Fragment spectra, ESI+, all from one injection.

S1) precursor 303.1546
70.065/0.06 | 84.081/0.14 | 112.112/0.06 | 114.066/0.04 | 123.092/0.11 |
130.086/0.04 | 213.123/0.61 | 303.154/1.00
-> Best ion formula, uncertain: C13H23N2O6+. Another ion of the same compound would help confirm this. RT = 19 s.
Peak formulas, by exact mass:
  70.065: C4H8N+
  84.081: C5H10N+
  112.112: C7H14N+
  123.092: C7H11N2+
  130.086: C6H12NO2+
  213.123: C10H17N2O3+ loss of C3H6O3
  303.154: C13H23N2O6+ precursor

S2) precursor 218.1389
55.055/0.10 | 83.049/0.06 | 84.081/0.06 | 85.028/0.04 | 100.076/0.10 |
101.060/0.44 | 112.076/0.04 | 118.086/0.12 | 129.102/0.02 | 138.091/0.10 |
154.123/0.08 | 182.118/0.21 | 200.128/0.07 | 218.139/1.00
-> Ion formula C10H20NO4+; adduct and structure open. RT = 24 s.
Peak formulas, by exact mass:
  55.055: C4H7+
  83.049: C5H7O+
  84.081: C5H10N+
  85.028: C4H5O2+
  100.076: C5H10NO+
  101.060: C5H9O2+
  112.076: C6H10NO+
  118.086: C5H12NO2+
  138.091: C8H12NO+ loss of C2H8O3
  154.123: C9H16NO+ loss of CH2O2 + H2O
  182.118: C10H16NO2+ loss of 2 H2O
  200.128: C10H18NO3+ loss of H2O
  218.139: C10H20NO4+ precursor

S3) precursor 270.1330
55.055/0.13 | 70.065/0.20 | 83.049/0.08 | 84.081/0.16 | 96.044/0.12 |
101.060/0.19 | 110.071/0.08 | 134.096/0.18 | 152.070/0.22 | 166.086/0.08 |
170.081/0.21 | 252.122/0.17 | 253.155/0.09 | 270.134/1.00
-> Best ion formula, uncertain: C13H20NO5+. Another ion of the same compound would help confirm this. RT = 25 s.
Peak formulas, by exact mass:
  55.055: C4H7+
  70.065: C4H8N+
  83.049: C5H7O+
  84.081: C5H10N+
  96.044: C5H6NO+
  101.060: C5H9O2+
  134.096: C9H12N+
  152.070: C8H10NO2+
  166.086: C9H12NO2+
  170.081: C8H12NO3+
  270.134: C13H20NO5+ precursor

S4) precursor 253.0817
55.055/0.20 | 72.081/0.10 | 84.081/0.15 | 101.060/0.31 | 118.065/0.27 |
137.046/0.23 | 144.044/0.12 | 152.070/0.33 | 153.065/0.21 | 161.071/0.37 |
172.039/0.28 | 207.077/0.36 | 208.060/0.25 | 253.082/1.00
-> Ion C11H13N2O5+, likely [M+H]+ of C11H12N2O5; structure open. RT = 25 s.
Peak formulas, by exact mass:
  55.055: C4H7+
  84.081: C5H10N+
  101.060: C5H9O2+
  118.065: C8H8N+
  144.044: C9H6NO+
  152.070: C8H10NO2+
  153.065: C7H9N2O2+
  161.071: C9H9N2O+ loss of C2H4O4
  172.039: C10H6NO2+ loss of CH7NO3
  207.077: C10H11N2O3+ loss of CH2O2
  208.060: C10H10NO4+ loss of CH3NO
  253.082: C11H13N2O5+ precursor
Possible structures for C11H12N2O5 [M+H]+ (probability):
  2-[(2-aminobenzoyl)amino]butanedioic acid, Nc1ccccc1C(=O)NC(CC(=O)O)C(=O)O, p=0.10
  none of these, p=0.90

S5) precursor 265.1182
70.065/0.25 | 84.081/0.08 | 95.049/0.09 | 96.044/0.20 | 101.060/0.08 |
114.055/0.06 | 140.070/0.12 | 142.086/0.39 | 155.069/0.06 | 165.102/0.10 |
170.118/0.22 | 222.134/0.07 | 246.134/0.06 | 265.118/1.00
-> Ion formula C13H17N2O4+; adduct and structure open. RT = 25 s.
Peak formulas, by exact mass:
  70.065: C4H8N+
  84.081: C5H10N+
  95.049: C6H7O+
  96.044: C5H6NO+
  101.060: C5H9O2+
  114.055: C5H8NO2+
  140.070: C7H10NO2+
  142.086: C7H12NO2+
  155.069: C8H11O3+
  165.102: C9H13N2O+
  265.118: C13H17N2O4+ precursor

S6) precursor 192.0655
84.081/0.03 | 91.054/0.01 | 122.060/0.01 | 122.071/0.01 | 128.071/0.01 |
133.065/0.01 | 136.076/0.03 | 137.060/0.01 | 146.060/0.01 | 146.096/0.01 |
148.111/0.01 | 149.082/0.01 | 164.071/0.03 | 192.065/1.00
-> Best ion formula, uncertain: C10H10NO3+. RT = 26 s.
Peak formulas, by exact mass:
  91.054: C7H7+
  122.060: C7H8NO+ loss of C3H2O2
  133.065: C9H9O+ loss of CHNO2
  136.076: C8H10NO+ loss of C2O2
  137.060: C8H9O2+ loss of C2HNO
  146.060: C9H8NO+ loss of CH2O2
  164.071: C9H10NO2+ loss of CO
  192.065: C10H10NO3+ precursor

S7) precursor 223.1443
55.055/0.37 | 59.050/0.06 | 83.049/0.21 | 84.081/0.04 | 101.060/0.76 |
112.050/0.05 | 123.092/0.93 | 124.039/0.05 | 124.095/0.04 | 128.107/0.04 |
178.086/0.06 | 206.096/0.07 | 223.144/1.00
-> Ion formula C12H19N2O2+; adduct and structure open. RT = 27 s.
Peak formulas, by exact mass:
  55.055: C4H7+
  59.050: C3H7O+
  83.049: C5H7O+
  84.081: C5H10N+
  101.060: C5H9O2+
  123.092: C7H11N2+
  124.039: C6H6NO2+ loss of C6H13N
  128.107: C7H14NO+ loss of C5H5NO
  178.086: C10H12NO2+ loss of C2H7N
  223.144: C12H19N2O2+ precursor

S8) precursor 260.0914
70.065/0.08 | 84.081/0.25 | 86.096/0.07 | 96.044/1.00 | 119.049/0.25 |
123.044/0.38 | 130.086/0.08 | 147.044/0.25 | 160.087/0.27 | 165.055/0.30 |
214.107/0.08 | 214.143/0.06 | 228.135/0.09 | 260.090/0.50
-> Ion C14H14NO4+, likely [M]+ of C14H14NO4; structure open. RT = 34 s.
Peak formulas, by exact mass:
  70.065: C4H8N+
  96.044: C5H6NO+
  119.049: C8H7O+
  123.044: C7H7O2+
  147.044: C9H7O2+
  165.055: C9H9O3+ loss of C5H5NO
  260.090: C14H14NO4+ precursor
Possible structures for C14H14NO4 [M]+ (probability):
  O=C(O)C(Cc1ccc(O)cc1)[n+]1cccc(O)c1 (in silico), p=0.18
  none of these, p=0.82

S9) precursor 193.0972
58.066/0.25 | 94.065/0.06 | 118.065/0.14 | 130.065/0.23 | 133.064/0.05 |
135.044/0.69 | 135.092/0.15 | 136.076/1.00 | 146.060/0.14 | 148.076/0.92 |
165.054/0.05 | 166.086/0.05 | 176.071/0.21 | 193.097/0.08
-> Ion formula C10H13N2O2+; adduct and structure open. RT = 36 s.
Peak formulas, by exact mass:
  58.066: C3H8N+
  94.065: C6H8N+ loss of C4H5NO2
  118.065: C8H8N+ loss of C2H5NO2
  130.065: C9H8N+ loss of CH5NO2
  133.064: C9H9O+ loss of CH4N2O
  135.044: C8H7O2+ loss of C2H6N2
  135.092: C8H11N2+ loss of C2H2O2
  136.076: C8H10NO+ loss of C2H3NO
  146.060: C9H8NO+ loss of CH5NO
  148.076: C9H10NO+ loss of CH3NO
  166.086: C9H12NO2+ loss of HCN
  176.071: C10H10NO2+ loss of NH3
  193.097: C10H13N2O2+ precursor
Possible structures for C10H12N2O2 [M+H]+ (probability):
  N-[2-(3-aminopropanoyl)phenyl]formamide, NCCC(=O)c1ccccc1NC=O, p=0.44
  N-(2-acetylphenyl)-2-aminoacetamide, CC(=O)c1ccccc1NC(=O)CN, p=0.22
  none of these, p=0.34

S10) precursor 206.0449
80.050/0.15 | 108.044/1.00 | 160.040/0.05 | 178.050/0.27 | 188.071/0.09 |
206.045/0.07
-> Ion formula C10H8NO4+; adduct and structure open. RT = 37 s.
Peak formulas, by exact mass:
  108.044: C6H6NO+ loss of C4H2O3
  160.040: C9H6NO2+ loss of CH2O2
  178.050: C9H8NO3+ loss of CO
  206.045: C10H8NO4+ precursor

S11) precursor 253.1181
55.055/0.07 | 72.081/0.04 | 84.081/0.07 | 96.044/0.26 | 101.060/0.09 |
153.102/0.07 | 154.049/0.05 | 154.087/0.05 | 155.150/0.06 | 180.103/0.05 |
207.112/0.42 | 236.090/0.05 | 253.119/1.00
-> Best ion formula, uncertain: C12H17N2O4+. RT = 37 s.
Peak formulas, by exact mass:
  55.055: C4H7+
  72.081: C4H10N+
  84.081: C5H10N+
  96.044: C5H6NO+
  101.060: C5H9O2+
  153.102: C8H13N2O+
  154.049: C7H8NO3+ loss of C5H9NO
  154.087: C8H12NO2+ loss of C4H5NO2
  207.112: C11H15N2O2+ loss of CH2O2
  253.119: C12H17N2O4+ precursor

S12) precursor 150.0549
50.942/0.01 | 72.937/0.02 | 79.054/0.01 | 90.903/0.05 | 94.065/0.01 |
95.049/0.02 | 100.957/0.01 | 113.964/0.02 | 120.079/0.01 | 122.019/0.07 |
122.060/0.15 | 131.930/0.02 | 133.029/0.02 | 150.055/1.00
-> Ion formula C8H8NO2+; adduct and structure open. RT = 41 s.
Peak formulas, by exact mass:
  79.054: C6H7+ loss of C2HNO2
  94.065: C6H8N+ loss of C2O2
  95.049: C6H7O+ loss of C2HNO
  122.060: C7H8NO+ loss of CO
  133.029: C8H5O2+ loss of NH3
  150.055: C8H8NO2+ precursor

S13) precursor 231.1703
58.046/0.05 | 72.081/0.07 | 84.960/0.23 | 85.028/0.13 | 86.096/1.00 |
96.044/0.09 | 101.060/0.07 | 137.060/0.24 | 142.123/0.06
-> Ion C11H23N2O3+, likely [M+H]+ of C11H22N2O3; structure open. Likely class: Carboxylic acids and derivatives. RT = 42 s.
Peak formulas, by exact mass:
  72.081: C4H10N+
  85.028: C4H5O2+
  86.096: C5H12N+
  96.044: C5H6NO+
  101.060: C5H9O2+
  142.123: C8H16NO+ loss of C3H7NO2

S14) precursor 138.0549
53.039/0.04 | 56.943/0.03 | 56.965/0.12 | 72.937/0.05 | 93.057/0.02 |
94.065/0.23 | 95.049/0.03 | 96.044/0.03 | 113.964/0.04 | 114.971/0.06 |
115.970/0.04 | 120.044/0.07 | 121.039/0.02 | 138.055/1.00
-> Ion formula C7H8NO2+; adduct and structure open. Likely class: Benzene and substituted derivatives. RT = 43 s.
Peak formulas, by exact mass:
  53.039: C4H5+ loss of C3H3NO2
  94.065: C6H8N+ loss of CO2
  95.049: C6H7O+ loss of HNCO
  96.044: C5H6NO+ loss of C2H2O
  120.044: C7H6NO+ loss of H2O
  138.055: C7H8NO2+ precursor

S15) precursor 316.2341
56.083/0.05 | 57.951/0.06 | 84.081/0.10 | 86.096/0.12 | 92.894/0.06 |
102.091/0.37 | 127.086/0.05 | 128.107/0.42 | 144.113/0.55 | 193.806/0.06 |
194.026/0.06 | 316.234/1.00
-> Ion C14H30N5O3+, likely [M+H]+ of C14H29N5O3; structure open. Likely class: Carboxylic acids and derivatives. RT = 58 s.
Peak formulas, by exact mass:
  84.081: C5H10N+
  86.096: C5H12N+
  102.091: C5H12NO+
  127.086: C6H11N2O+
  128.107: C7H14NO+
  144.113: C6H14N3O+
  316.234: C14H30N5O3+ precursor

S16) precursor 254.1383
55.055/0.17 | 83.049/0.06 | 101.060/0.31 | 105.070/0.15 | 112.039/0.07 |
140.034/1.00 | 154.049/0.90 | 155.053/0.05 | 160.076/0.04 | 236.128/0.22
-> Best ion formula, uncertain: C13H20NO4+. RT = 60 s.
Peak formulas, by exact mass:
  55.055: C4H7+
  83.049: C5H7O+
  101.060: C5H9O2+
  105.070: C8H9+
  112.039: C5H6NO2+
  140.034: C6H6NO3+
  154.049: C7H8NO3+
  160.076: C10H10NO+ loss of C3H10O3
  236.128: C13H18NO3+ loss of H2O

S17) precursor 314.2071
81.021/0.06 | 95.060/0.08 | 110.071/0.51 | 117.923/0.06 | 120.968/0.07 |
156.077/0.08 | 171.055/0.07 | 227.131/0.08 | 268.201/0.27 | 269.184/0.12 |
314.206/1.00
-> Ion formula C15H28N3O4+; adduct and structure open. RT = 63 s.
Peak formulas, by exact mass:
  81.021: C4H3NO+•
  95.060: C5H7N2+
  110.071: C5H8N3+
  156.077: C6H10N3O2+
  171.055: C10H7N2O+
  268.201: C14H26N3O2+ loss of CH2O2
  314.206: C15H28N3O4+ precursor

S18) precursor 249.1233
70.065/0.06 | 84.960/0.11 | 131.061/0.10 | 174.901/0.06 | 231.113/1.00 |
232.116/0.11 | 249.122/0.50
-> Best ion formula, uncertain: C13H17N2O3+. RT = 71 s.
Peak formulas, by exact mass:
  70.065: C4H8N+
  131.061: C8H7N2+
  231.113: C13H15N2O2+ loss of H2O
  249.122: C13H17N2O3+ precursor

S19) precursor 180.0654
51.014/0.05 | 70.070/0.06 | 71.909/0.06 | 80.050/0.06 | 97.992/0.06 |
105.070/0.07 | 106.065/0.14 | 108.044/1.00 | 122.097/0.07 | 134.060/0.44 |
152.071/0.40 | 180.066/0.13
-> Ion formula C9H10NO3+; adduct and structure open. RT = 77 s.
Peak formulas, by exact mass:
  80.050: C5H6N+
  105.070: C8H9+ loss of CHNO3
  106.065: C7H8N+ loss of C2H2O3
  108.044: C6H6NO+ loss of C3H4O2
  134.060: C8H8NO+ loss of CH2O2
  152.071: C8H10NO2+ loss of CO
  180.066: C9H10NO3+ precursor
Possible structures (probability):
  2-[2-formyl-5-(hydroxymethyl)pyrrol-1-yl]propanoic acid, CC(C(=O)O)n1c(C=O)ccc1CO as [M+H-H2O]+ (in silico), p=0.17
  CC1C(=O)OCc2ccc(C=O)n21 as [M+H]+, p=0.04
  none of these, p=0.79

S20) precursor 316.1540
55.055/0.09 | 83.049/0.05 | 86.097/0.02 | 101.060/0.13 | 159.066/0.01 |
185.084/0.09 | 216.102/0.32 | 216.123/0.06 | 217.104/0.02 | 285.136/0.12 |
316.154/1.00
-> Ion formula C18H22NO4+; adduct and structure open. RT = 84 s.
Peak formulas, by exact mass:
  55.055: C4H7+
  83.049: C5H7O+
  86.097: C5H12N+
  101.060: C5H9O2+
  159.066: C7H11O4+
  185.084: C12H11NO+•
  216.102: C13H14NO2+
  216.123: C10H18NO4+
  285.136: C17H19NO3+•
  316.154: C18H22NO4+ precursor

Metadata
Organism: Rattus norvegicus
Instrument: Q Exactive
Sample metadata: setting: site MI; method: C18 reverse phase, positive mode, Q Exactive; material: cecum; extract: 50% MeOH
Title: CMI - SEED - Cecum Metabolomics
MassIVE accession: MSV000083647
